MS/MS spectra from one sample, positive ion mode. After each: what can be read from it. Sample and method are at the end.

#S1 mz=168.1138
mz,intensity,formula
85.0507,6,
95.0616,100,C5H7N2+ (loss of C3H7NO)
96.0647,7,
109.0770,4,C6H9N2+ (loss of C2H5NO)
110.0468,10,
112.0875,15,C5H10N3+ (loss of C3H4O)
127.0731,17,
152.0684,32,
Annotation?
C8H14N3O+; most likely C8H13N3O as [M+H]+. No structure assigned. Confidence 0.95. Retention 19 s.

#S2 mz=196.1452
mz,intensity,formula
83.0605,4,C4H7N2+
95.0614,100,C5H7N2+
107.0504,7,C7H7O+ (loss of C3H11N3)
112.0872,26,C5H10N3+ (loss of C5H8O)
135.0451,13,
Identity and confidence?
C10H18N3O+; most likely C10H17N3O as [M+H]+. No structure assigned. Class: Fatty Acyls. Confidence 0.98. Retention 45 s.

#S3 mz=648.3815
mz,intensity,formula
87.0447,16,C4H7O2+
89.0610,39,C4H9O2+
99.0447,18,C5H7O2+
111.0444,17,C6H7O2+
125.0611,6,C7H9O2+
129.0556,6,C6H9O3+
129.1049,4,
131.0710,7,C6H11O3+
133.0868,100,
134.0900,5,
155.0701,39,C8H11O3+
156.0762,5,
173.0823,16,C8H13O4+
175.0968,9,C8H15O4+
177.1132,37,C8H17O4+
195.1239,4,C8H19O5+
199.0961,15,
217.1083,6,C10H17O5+
221.1390,4,C10H21O5+
239.1494,8,C10H23O6+
243.1211,6,
261.1332,8,
283.1738,4,
287.1471,7,
305.1603,12,C14H25O7+
331.1798,4,
349.1831,7,C23H25O3+
375.2022,6,
393.2116,6,
587.3244,7,
631.3514,46,
632.3602,19,
633.3652,5,
648.3803,11,precursor
Best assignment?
C28H58NO15+; most likely C28H54O15 as [M+NH4]+. No structure assigned. Confidence 0.93. Retention 203 s.
Possible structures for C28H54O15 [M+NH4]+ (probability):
OCCOCCOCCOCCOCCOCCOC1COC2C(OCCOCCOCCOCCOCCO)COC12 (in silico) 0.08
O=C(O)CCCCC(=O)OCCOCCOCCOCCOCCOCCOCCOCCOCCOCCOCCO 0.05
not listed 0.87

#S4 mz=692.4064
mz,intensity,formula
87.0454,18,C4H7O2+
89.0609,56,C4H9O2+
99.0452,26,C5H7O2+
111.0444,16,C6H7O2+
117.0916,9,C6H13O2+
125.0597,13,C7H9O2+
129.0561,14,C6H9O3+
131.0709,10,C6H11O3+
133.0865,100,
134.0908,7,
137.0602,12,C8H9O2+
151.0969,8,C6H15O4+
155.0719,46,C8H11O3+
173.0817,13,C8H13O4+
175.0966,11,C8H15O4+
177.1136,53,C8H17O4+
195.1225,12,
199.0984,12,C10H15O4+
217.1079,10,C10H17O5+
221.1366,8,
243.1250,7,C12H19O5+
261.1316,15,
283.1758,8,C12H27O7+
287.1505,13,C14H23O6+
305.1633,11,C17H23NO4+•
331.1746,8,
349.1860,8,C16H29O8+
375.1997,7,
393.2137,12,
437.2381,8,
631.3528,10,
632.3559,5,
675.3802,58,C30H59O16+ (loss of NH3)
676.3798,16,C29H58NO16+ (loss of CH4)
677.3833,6,
692.4031,22,precursor
Identity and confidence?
C30H62NO16+; most likely C30H58O16 as [M+NH4]+. No structure assigned. Confidence 0.91. Retention 208 s.
Possible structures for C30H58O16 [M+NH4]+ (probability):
OCCOCCOCCOCCOCCOCCOC1COC2C(OCCOCCOCCOCCOCCOCCO)COC12 (in silico) 0.08
O=C(O)CCCCC(=O)OCCOCCOCCOCCOCCOCCOCCOCCOCCOCCOCCOCCO 0.04
O=C(CCCCC(=O)OCCOCCOCCOCCOCCOCCO)OCCOCCOCCOCCOCCOCCO (in silico) 0.03
not listed 0.85

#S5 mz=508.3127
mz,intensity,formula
89.0608,16,C4H9O2+
91.0552,11,C7H7+
93.0711,21,C7H9+
105.0441,4,
119.0495,5,C8H7O+
121.0653,100,C8H9O+
122.0681,13,
133.0888,24,
147.0813,16,C10H11O+
165.0924,41,C10H13O2+
177.1147,8,
209.1173,13,C12H17O3+
What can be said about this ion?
Ion formula C24H46NO10+; adduct and structure open. Class: Phenol ethers. Confidence 1.00. Retention 268 s.

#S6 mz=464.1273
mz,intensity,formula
344.0485,100,
345.0521,22,
346.0463,31,C21H10ClFNO+
347.0502,4,
360.0430,15,C18H13ClO6+•
362.0587,55,C21H13ClNO3+
363.0610,10,
364.0581,16,
378.0555,7,C18H14ClFNO5+ (loss of C5H10O)
446.1176,75,C23H22ClFNO5+ (loss of H2O)
447.1203,21,
448.1147,25,
449.1163,4,
464.1272,55,precursor
What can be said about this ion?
C23H24ClFNO6+; most likely C23H23ClFNO6 as [M+H]+. No structure assigned. Class: Quinolines and derivatives. Confidence 0.98. Retention 328 s.
Possible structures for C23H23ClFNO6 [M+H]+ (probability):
COc1cc2c(cc1Cc1cccc(Cl)c1F)c(=O)c(C(=O)O)cn2C(CO)C(C)CO (in silico) 0.18
COc1cc(Cc2cccc(Cl)c2F)c2c(c1)N(C(CO)C(C)C)C(=O)C(C(=O)O)C2=O 0.03
not listed 0.79

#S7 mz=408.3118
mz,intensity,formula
105.0712,4,C8H9+
107.0874,5,
109.0998,5,
121.1013,12,C9H13+
123.1188,5,
133.1017,7,
143.0873,5,
145.1022,26,C11H13+
146.1082,6,
147.1193,5,
149.1329,17,C11H17+
159.1179,6,C12H15+
161.1348,5,
163.1509,6,
199.1494,16,C15H19+
200.1500,4,
201.1659,11,
209.1361,4,
213.1608,5,
215.1811,13,C16H23+
216.1819,9,
245.1621,4,
255.1797,7,
259.1660,8,
261.1826,7,
309.2588,100,C23H33+ (loss of CH9NO4)
310.2609,26,
319.2407,7,
327.2656,8,
337.2512,25,
338.2560,8,
355.2638,62,C24H35O2+ (loss of 2 H2O + NH3)
356.2674,17,
373.2780,21,
405.2608,7,
406.2640,15,
Identity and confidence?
Ion formula C24H42NO4+; adduct and structure open. Another ion of the same compound would help confirm this. Confidence 0.96. Retention 339 s.

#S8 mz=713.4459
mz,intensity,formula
89.0605,1,C4H9O2+
133.0872,1,
177.1125,1,C8H17O4+
713.4451,100,precursor
Best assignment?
C36H66NaO12+; most likely C36H66O12 as [M+Na]+. No structure assigned. Another ion of the same compound would help confirm this. Confidence 0.91. Retention 369 s.

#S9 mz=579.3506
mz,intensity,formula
80.9497,1,
121.0683,1,
133.0876,1,
198.0907,1,C10H14O4+•
233.1894,1,C14H26NaO+
277.2169,1,C18H29O2+
467.2265,1,C22H36NaO9+
579.3513,100,precursor
Identity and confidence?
C30H52NaO9+; most likely C30H52O9 as [M+Na]+. No structure assigned. Another ion of the same compound would help confirm this. Confidence 0.92. Retention 431 s.

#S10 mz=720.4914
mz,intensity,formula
101.0607,100,C5H9O2+
102.0652,5,
128.9551,5,
133.0851,4,
145.0861,5,C7H13O3+
147.0789,5,
165.0920,4,C10H13O2+
233.1905,29,C16H25O+
277.2170,30,C18H29O2+
278.2150,6,
720.4875,43,precursor
What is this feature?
C37H70NO12+; most likely C37H66O12 as [M+NH4]+. No structure assigned. Confidence 0.99. Retention 441 s.
Possible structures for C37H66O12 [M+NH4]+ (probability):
CCCCCCCCc1ccc(OCCOCCOCCOCCOCCOCCOCCOCCOCCOCCOC(=O)CC)cc1 (in silico) 0.16
CCC(=O)OCCOCCOCCOCCOCCOCCOCCOCCOCCOCCOc1ccc(C(C)(C)CC(C)(C)C)cc1 (in silico) 0.06
CCCCCCCCc1ccc(OCCOCCOCCOCCOCCOCCOCCOCCOCCOCCC(=O)OCC)cc1 0.05
not listed 0.73

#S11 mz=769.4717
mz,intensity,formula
177.1132,3,C8H17O4+
233.1897,3,C14H26NaO+
277.2200,3,
464.2761,2,C24H41NaO7+•
488.2792,2,
709.3909,2,
710.3793,2,
766.5221,3,
769.4728,100,precursor
Best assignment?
C39H70NaO13+; most likely C39H70O13 as [M+Na]+. No structure assigned. Another ion of the same compound would help confirm this. Confidence 0.91. Retention 442 s.

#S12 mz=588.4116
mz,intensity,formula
89.0602,6,
101.0602,100,C5H9O2+
121.0734,6,
128.9575,9,
165.0932,10,
233.1916,26,C16H25O+
277.2173,42,C18H29O2+
520.2581,7,
558.0165,9,
586.0406,7,
588.4083,23,precursor
What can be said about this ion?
C31H58NO9+; most likely C31H54O9 as [M+NH4]+. No structure assigned. Confidence 0.96. Retention 448 s.
Possible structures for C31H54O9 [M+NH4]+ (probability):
CCCCCCCCc1ccc(OCCOCCOCCOCCOCCOCCOCCOC(=O)CC)cc1 (in silico) 0.18
CCCCCCCCc1ccc(OCCOCCOCCOCCOCCOCCOCCC(=O)OCC)cc1 0.05
CCC(=O)OCCOCCOCCOCCOCCOCCOCCOc1ccc(C(C)(C)CC(C)(C)C)cc1 (in silico) 0.03
not listed 0.74

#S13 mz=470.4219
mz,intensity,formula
119.0496,4,C8H7O+
165.0915,5,C10H13O2+
386.3798,20,C27H48N+ (loss of CH8O4)
387.3873,8,C27H49N+•
453.3961,4,C28H53O4+ (loss of NH3)
470.4213,100,precursor
Identity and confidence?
Ion formula C28H56NO4+; adduct and structure open. Confidence 0.93. Retention 448 s.

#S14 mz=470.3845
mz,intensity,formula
90.0561,100,C3H8NO2+
163.0730,11,
163.1485,11,C12H19+
165.0930,33,
201.1886,12,
205.1107,9,
206.0988,9,
270.2090,36,C15H28NO3+
271.2074,10,
467.2976,10,
Annotation?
C27H52NO5+; most likely C27H51NO5 as [M+H]+. No structure assigned. Class: Carboxylic acids and derivatives. Confidence 0.92. Retention 511 s.

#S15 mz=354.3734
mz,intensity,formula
158.1563,4,
284.2964,39,C18H38NO+ (loss of C5H10)
285.2948,9,
354.3741,100,precursor
What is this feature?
Ion formula C23H48NO+; adduct and structure open. Confidence 0.99. Retention 562 s.
Possible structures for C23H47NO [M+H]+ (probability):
N-pentan-3-yloctadecanamide, CCCCCCCCCCCCCCCCCC(=O)NC(CC)CC 0.09
N-(3-methylbutyl)octadecanamide, CCCCCCCCCCCCCCCCCC(=O)NCCC(C)C 0.06
amylamine-C18:0, CCCCCCCCCCCCCCCCCC(=O)NCCCCC 0.05
N-(3-methylbutan-2-yl)octadecanamide, CCCCCCCCCCCCCCCCCC(=O)NC(C)C(C)C 0.04
not listed 0.76

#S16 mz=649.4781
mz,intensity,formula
128.0364,2,
184.8907,1,
227.2018,2,C14H27O2+
320.2207,3,C17H31NNaO3+
334.2358,2,C18H33NNaO3+
371.2568,4,
389.2480,2,
407.2532,8,C20H36N2NaO5+
408.2538,2,
421.2682,10,C21H38N2NaO5+
422.2747,1,
516.4406,2,C31H59NNaO3+
544.4257,2,
545.4406,1,
562.4485,8,
563.4502,6,
587.4811,2,C34H64N2NaO4+ (loss of CH2O3)
588.4937,1,
588.5527,1,
631.4669,5,C35H64N2NaO6+ (loss of H2O)
632.4669,3,
647.4293,5,
649.4776,100,precursor
What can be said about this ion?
C35H66N2NaO7+; most likely C35H66N2O7 as [M+Na]+. No structure assigned. Confidence 0.96. Retention 576 s.
Possible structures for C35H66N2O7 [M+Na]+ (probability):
CCCCCCCCCCCCCCC(=O)OC(CCCCCCC)CCCCCCC(=O)NCC(=O)NC(CO)C(=O)O 0.09
CC(C)CCCCCCCCCCCC(=O)OC(CCCCCCCCCC(C)C)CC(=O)NCC(=O)NC(CO)C(=O)O (in silico) 0.07
NAGlySer 14:0/16:0, CCCCCCCCCCCCCC(=O)OC(CCCCCCCC)CCCCCCC(=O)NCC(=O)NC(CO)C(=O)O 0.07
CC(C)CCCCCCCCCCC(=O)OC(CCCCCCCCCCC(C)C)CC(=O)NCC(=O)NC(CO)C(=O)O (in silico) 0.05
not listed 0.72

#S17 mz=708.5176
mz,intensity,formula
95.0857,3,C7H11+
109.1008,2,C8H13+
135.1162,3,
145.1016,9,C11H13+
149.1342,5,C11H17+
159.1167,3,C12H15+
163.1479,3,
185.1329,3,C14H17+
199.1513,4,
201.1630,3,
209.1338,2,C16H17+
211.1524,2,
213.1646,2,C16H21+
215.1788,4,
227.1434,6,C16H19O+
241.1586,2,C15H22NaO+
245.1534,11,C14H22NaO2+
255.2052,3,
259.1678,3,C15H24NaO2+
273.1829,2,C16H26NaO2+
297.2594,3,C22H33+
309.2584,42,
310.2641,9,
319.2453,7,C24H31+
337.2528,21,
338.2522,6,
355.2641,51,
356.2676,7,
395.3691,4,C29H47+
412.2837,13,C24H39NNaO3+
414.2953,2,
430.2952,24,
431.2966,4,
569.3839,3,
705.5080,3,
708.5173,100,precursor
Annotation?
C42H71NNaO6+; most likely C42H71NO6 as [M+Na]+. No structure assigned. Class: Steroids and steroid derivatives. Another ion of the same compound would help confirm this. Confidence 0.91. Retention 597 s.

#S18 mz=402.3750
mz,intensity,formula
81.0720,2,
95.0868,5,C7H11+
97.0991,4,
105.0660,3,
107.0873,3,
109.1016,6,C8H13+
121.1021,4,C9H13+
123.1175,5,C9H15+
133.1019,4,
135.1180,13,C10H15+
145.1005,3,
147.1171,11,C11H15+
148.1159,3,
149.1323,5,C11H17+
150.1337,2,
161.1333,10,C12H17+
163.1521,3,
173.1325,2,C13H17+
175.1498,7,C13H19+
176.1523,3,
187.1500,5,C14H19+
193.1946,5,
201.1670,4,
215.1813,6,C16H23+
229.1956,3,C17H25+
243.2158,4,
257.2291,3,
259.2435,5,C19H31+
275.2734,2,C20H35+
293.1378,10,
369.3531,12,
370.3509,4,
384.3582,2,
385.3663,2,
400.3095,3,
402.3736,100,precursor
What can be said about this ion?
Ion formula C27H48NO+; adduct and structure open. Class: Steroids and steroid derivatives. Confidence 0.99. Retention 603 s.

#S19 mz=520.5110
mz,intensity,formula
80.9496,6,
236.2412,11,
237.2394,6,
252.2677,5,
253.2703,6,
264.2700,100,C18H34N+
265.2705,13,
282.2789,14,
460.4954,6,
477.3132,5,
517.3713,6,
518.4410,10,
Best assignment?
Level 3: Cer 18:1;O2/16:0 | C34H67NO3 | [M+H-H2O]+. Retention 635 s.

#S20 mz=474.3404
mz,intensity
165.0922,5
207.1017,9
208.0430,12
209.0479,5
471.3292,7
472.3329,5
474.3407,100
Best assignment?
Unassigned. Retention 637 s.

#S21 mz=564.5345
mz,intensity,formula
252.2707,11,C17H34N+
262.2522,5,
264.2693,100,C18H34N+
265.2727,21,
282.2803,19,C18H36NO+
546.5215,4,
What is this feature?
Head-group and chain ions give ceramide: Cer 18:1;O2/18:1, C36H69NO3, [M+H]+. Retention 638 s.

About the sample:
Organism: Homo sapiens
Instrument: maXis
Preparation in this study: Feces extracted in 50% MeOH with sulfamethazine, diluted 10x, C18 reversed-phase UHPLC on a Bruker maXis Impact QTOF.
This injection: clinical group: HIV infection with opioid and methamphetamine addiction; treatment: with buffer; material: feces; extract: 50% methanol; method: C18 RP-UHPLC, Bruker maXis Impact
Title: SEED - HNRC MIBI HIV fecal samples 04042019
